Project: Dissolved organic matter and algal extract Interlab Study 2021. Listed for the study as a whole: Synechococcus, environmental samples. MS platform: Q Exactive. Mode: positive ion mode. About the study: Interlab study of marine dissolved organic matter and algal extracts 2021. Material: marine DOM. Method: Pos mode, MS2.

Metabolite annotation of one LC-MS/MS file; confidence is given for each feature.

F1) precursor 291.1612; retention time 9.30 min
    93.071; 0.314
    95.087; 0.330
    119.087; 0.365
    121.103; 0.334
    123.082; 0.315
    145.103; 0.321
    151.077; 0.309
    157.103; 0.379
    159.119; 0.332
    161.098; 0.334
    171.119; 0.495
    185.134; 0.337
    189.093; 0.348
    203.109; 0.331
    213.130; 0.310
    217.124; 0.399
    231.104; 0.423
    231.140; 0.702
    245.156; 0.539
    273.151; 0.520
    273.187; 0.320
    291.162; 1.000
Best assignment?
Fragment formulas: 273.151 C17H21O3+, 245.156 C16H21O2+, 231.140 C15H19O2+. The ion is C17H23O4+. Estimated probability 1.00.

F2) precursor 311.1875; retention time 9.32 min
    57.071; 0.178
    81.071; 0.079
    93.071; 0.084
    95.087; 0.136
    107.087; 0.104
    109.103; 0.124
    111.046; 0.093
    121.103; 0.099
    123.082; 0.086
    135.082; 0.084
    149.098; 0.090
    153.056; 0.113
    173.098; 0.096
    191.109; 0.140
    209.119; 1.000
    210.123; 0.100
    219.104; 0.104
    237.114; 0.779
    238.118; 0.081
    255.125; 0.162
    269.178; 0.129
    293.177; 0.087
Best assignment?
Tentative composition C17H27O5+. Estimated probability 0.88.

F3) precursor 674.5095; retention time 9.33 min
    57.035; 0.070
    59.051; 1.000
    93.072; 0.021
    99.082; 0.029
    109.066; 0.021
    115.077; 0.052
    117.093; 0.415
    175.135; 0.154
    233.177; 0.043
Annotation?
[M+NH4]+ of C33H68O12: PPG (11), CC(O)COC(C)COC(C)COC(C)COC(C)COC(C)COC(C)COC(C)COC(C)COC(C)COC(C)CO. Likely class: Organooxygen compounds. Estimated probability 0.92.
Possible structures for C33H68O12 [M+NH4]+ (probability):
- PPG (11), CC(O)COC(C)COC(C)COC(C)COC(C)COC(C)COC(C)COC(C)COC(C)COC(C)COC(C)CO: 92%
- other: 8%

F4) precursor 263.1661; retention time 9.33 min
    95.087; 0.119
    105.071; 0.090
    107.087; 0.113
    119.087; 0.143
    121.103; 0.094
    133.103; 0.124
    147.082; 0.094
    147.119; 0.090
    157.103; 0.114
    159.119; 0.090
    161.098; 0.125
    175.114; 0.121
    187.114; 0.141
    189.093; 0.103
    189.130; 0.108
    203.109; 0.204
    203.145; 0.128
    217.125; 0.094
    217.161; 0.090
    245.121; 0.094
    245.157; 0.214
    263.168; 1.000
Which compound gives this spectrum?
The ion is C16H23O3+. Estimated probability 1.00.

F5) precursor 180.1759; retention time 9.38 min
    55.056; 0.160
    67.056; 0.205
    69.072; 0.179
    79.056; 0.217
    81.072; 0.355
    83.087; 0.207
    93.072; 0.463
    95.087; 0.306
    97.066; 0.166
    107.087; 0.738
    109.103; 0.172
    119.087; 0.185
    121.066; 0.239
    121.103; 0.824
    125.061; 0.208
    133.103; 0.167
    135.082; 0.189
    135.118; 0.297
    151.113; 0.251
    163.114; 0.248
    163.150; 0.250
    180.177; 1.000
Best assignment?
Peaks explained: 163.150 C12H19+, 135.118 C10H15+, 107.087 C8H11+, 95.087 C7H11+, 93.072 C7H9+, 81.072 C6H9+. The ion is C12H22N+. Estimated probability 1.00.

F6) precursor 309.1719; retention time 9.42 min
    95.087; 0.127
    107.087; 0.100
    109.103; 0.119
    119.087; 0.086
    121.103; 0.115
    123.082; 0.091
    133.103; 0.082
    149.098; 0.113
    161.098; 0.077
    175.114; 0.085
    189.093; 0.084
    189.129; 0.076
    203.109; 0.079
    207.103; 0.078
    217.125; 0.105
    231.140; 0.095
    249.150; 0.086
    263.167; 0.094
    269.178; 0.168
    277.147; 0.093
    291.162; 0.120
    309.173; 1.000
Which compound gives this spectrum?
Fragments: 291.162 C17H23O4+, 95.087 C7H11+. The ion is C17H25O5+. Estimated probability 1.00.

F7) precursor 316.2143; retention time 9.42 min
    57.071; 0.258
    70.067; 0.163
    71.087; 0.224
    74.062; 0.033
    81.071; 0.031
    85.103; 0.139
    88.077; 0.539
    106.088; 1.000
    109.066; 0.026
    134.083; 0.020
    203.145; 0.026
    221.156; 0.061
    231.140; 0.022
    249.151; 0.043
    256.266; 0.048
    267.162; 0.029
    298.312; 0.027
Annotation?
The ion is C16H30NO5+. Estimated probability 0.99.

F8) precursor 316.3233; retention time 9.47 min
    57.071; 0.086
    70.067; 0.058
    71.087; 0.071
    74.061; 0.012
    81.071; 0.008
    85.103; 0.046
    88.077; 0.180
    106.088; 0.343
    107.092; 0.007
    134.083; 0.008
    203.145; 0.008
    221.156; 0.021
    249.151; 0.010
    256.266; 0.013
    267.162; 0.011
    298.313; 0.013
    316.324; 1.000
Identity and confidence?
The ion is C19H42NO2+. Estimated probability 1.00.

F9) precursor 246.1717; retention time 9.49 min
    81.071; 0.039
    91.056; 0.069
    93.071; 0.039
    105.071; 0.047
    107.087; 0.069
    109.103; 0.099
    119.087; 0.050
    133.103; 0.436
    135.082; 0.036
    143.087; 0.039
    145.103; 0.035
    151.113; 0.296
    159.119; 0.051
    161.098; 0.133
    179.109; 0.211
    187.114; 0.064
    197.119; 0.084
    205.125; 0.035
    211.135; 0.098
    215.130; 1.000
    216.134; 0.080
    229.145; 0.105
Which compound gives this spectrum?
Main product ions: 215.130 C11H19O4+, 151.113 C10H15O+. The ion is C12H24NO4+. Estimated probability 1.00.

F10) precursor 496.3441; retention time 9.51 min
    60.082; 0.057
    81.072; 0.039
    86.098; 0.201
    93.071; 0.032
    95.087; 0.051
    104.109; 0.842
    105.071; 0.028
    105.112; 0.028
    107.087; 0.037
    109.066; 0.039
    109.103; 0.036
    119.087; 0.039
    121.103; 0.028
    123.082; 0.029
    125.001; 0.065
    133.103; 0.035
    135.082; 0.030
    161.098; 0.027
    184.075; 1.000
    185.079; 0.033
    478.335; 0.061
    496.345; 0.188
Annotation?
Fragments: 184.075 C5H15NO4P+, 125.001 C2H6O4P+, 104.109 C5H14NO+, 86.098 C5H12N+. Lipid: LPC 16:0 (C24H50NO7P, [M+H]+).

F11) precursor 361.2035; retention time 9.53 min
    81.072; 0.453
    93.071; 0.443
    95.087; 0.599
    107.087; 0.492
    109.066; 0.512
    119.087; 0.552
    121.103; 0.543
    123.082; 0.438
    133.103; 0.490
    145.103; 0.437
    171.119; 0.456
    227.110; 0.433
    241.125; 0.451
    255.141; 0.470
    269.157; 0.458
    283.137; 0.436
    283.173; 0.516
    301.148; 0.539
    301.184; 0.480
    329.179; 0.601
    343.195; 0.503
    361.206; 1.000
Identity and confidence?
The ion is C21H29O5+. Estimated probability 1.00.

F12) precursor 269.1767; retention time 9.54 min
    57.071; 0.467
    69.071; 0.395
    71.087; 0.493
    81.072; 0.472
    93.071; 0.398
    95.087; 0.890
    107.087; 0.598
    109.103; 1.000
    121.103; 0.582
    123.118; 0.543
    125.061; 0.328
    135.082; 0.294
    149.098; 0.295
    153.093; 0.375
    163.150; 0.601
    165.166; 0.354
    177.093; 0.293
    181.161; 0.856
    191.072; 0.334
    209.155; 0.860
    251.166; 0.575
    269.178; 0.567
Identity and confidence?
Assigned ions: 209.155 C13H21O2+, 109.103 C8H13+, 95.087 C7H11+. The ion is C15H25O4+. Estimated probability 1.00.

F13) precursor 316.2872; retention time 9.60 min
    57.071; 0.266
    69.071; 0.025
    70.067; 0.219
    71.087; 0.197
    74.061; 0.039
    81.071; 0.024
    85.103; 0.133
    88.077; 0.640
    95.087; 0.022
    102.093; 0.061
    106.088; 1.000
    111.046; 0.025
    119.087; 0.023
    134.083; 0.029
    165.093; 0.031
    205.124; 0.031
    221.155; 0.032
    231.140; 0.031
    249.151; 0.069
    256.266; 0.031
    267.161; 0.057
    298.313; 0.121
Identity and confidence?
Peaks explained: 106.088 C4H12NO2+, 88.077 C4H10NO+, 85.103 C6H13+, 71.087 C5H11+, 70.067 C4H8N+, 57.071 C4H9+. The ion is C18H38NO3+. Estimated probability 1.00.
Possible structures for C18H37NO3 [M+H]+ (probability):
- N,N-bis(2-hydroxyethyl)tetradecanamide, CCCCCCCCCCCCCC(=O)N(CCO)CCO: 25%
- other: 75%

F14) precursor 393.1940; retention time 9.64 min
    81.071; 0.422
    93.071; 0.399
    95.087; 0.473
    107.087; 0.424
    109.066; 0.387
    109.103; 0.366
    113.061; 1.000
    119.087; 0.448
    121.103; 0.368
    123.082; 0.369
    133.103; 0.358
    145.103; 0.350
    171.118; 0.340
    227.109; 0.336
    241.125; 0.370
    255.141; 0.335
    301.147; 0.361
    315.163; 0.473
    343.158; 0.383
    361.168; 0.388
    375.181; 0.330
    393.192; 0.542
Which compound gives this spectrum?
Unassigned.

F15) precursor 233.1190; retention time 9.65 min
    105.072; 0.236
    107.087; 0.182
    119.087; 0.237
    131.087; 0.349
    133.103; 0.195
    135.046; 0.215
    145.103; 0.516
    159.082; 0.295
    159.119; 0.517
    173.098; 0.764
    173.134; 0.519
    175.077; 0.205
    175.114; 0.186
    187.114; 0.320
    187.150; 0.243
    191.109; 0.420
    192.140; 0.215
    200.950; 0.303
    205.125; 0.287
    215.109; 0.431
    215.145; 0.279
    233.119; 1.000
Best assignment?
Fragment formulas: 215.109 C14H15O2+, 173.098 C12H13O+, 159.119 C12H15+. The ion is C14H17O3+. Estimated probability 1.00.

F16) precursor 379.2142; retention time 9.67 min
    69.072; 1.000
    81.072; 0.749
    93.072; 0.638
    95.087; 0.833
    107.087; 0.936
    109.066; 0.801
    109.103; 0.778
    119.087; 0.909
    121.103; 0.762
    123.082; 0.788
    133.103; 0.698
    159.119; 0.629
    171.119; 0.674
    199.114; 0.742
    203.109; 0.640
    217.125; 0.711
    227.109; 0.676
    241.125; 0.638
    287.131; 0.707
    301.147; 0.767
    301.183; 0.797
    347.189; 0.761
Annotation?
The ion is C21H31O6+. Estimated probability 0.99.

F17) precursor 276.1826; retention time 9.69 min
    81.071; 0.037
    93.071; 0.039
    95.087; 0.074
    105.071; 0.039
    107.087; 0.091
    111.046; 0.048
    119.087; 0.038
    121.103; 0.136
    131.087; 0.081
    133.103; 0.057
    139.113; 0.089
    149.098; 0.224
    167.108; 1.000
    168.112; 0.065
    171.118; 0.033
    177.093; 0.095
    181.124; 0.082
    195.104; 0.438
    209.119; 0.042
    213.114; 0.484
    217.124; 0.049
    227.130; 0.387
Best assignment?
Main product ions: 213.114 C11H17O4+, 195.104 C11H15O3+, 167.108 C10H15O2+. Ion C13H26NO5+, likely [M+NH4]+ of C13H22O5; structure open. Estimated probability 0.98.
Possible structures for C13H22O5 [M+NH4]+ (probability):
- dimethyl 4-oxoundecanedioate, COC(=O)CCCCCCC(=O)CCC(=O)OC: 43%
- dimethyl 6-oxoundecanedioate, COC(=O)CCCCC(=O)CCCCC(=O)OC: 9%
- dimethyl 5-oxoundecanedioate, COC(=O)CCCCCC(=O)CCCC(=O)OC: 6%
- dimethyl 2-(4-oxobutyl)heptanedioate, COC(=O)CCCCC(CCCC=O)C(=O)OC: 6%
- other: 36%

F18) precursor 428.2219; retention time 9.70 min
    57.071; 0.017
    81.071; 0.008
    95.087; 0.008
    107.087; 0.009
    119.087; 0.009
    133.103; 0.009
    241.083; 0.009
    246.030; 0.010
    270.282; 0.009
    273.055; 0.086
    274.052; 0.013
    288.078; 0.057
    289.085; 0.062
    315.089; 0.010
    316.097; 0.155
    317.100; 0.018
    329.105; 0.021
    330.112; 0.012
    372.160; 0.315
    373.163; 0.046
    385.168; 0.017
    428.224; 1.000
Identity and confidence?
Unknown.

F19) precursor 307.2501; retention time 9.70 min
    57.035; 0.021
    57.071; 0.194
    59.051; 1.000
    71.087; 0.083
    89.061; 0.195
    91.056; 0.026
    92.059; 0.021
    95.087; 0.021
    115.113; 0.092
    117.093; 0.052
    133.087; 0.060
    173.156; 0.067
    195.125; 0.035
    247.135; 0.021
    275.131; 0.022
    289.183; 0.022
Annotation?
Assigned ions: 89.061 C4H9O2+, 59.051 C3H7O+. Ion C16H35O5+, likely [M+H]+ of C16H34O5; structure open. Likely class: Organooxygen compounds. Estimated probability 0.99.
Possible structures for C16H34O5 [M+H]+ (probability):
- 3-[3-[3-(3-butoxypropoxy)propoxy]propoxy]propan-1-ol, CCCCOCCCOCCCOCCCOCCCO: 23%
- CCCCOCC(C)OCC(C)OCC(C)OCC(C)O: 14%
- other: 63%

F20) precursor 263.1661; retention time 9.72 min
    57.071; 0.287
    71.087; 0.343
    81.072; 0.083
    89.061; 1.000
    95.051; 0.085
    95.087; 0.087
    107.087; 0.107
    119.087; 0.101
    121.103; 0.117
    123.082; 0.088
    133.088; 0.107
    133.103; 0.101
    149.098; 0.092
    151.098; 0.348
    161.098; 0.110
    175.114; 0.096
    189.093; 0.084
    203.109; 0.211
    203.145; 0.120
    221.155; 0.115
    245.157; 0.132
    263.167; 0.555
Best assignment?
Peaks explained: 245.157 C16H21O2+, 203.109 C13H15O2+, 71.087 C5H11+, 57.071 C4H9+. The ion is C16H23O3+. Estimated probability 1.00.

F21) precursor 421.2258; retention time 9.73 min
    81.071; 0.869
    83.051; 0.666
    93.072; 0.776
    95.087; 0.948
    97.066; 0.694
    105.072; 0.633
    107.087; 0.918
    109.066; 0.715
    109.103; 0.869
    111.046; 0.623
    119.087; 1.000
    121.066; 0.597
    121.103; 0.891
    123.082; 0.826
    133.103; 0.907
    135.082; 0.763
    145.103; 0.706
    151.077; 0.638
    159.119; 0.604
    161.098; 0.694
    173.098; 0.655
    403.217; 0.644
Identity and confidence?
The ion is C23H33O7+. Estimated probability 1.00.

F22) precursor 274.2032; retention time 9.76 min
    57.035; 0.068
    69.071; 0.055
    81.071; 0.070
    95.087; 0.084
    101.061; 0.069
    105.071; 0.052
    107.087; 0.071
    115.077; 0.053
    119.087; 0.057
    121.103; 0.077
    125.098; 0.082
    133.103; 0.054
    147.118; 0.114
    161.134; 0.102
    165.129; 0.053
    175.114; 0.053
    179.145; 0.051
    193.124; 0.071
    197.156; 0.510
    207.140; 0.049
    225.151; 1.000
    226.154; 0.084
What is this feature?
Ion C14H28NO4+, likely [M+NH4]+ of C14H24O4; structure open. Estimated probability 0.96.

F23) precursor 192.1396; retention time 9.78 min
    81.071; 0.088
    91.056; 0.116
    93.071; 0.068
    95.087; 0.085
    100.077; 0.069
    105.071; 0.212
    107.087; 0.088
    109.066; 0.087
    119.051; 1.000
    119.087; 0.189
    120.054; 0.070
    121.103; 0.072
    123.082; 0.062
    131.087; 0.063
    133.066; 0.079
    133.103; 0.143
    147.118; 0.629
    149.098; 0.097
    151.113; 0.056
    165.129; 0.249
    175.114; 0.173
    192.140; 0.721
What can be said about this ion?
Fragment formulas: 165.129 C11H17O+, 147.118 C11H15+, 119.051 C8H7O+. The ion is C12H18NO+. Estimated probability 1.00.

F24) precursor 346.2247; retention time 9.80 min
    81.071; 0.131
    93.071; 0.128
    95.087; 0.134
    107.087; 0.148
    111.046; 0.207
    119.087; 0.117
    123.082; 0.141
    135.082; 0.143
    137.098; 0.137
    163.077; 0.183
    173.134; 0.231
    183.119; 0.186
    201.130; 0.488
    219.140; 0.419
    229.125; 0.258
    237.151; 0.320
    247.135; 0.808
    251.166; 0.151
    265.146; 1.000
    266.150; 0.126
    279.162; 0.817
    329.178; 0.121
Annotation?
Ion C17H32NO6+, likely [M+NH4]+ of C17H28O6; structure open. Estimated probability 0.96.

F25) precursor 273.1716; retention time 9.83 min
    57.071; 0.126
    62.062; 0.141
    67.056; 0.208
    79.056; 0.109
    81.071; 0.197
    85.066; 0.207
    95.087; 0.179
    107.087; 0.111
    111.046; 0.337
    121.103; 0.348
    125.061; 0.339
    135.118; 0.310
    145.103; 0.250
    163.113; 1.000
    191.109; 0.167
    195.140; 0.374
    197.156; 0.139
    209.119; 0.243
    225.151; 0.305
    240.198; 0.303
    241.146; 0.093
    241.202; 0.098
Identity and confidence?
Assigned ions: 195.140 C12H19O2+, 163.113 C11H15O+, 125.061 C7H9O2+, 111.046 C6H7O2+. Ion C14H25O5+, likely [M+H]+ of C14H24O5; structure open. Estimated probability 0.93.
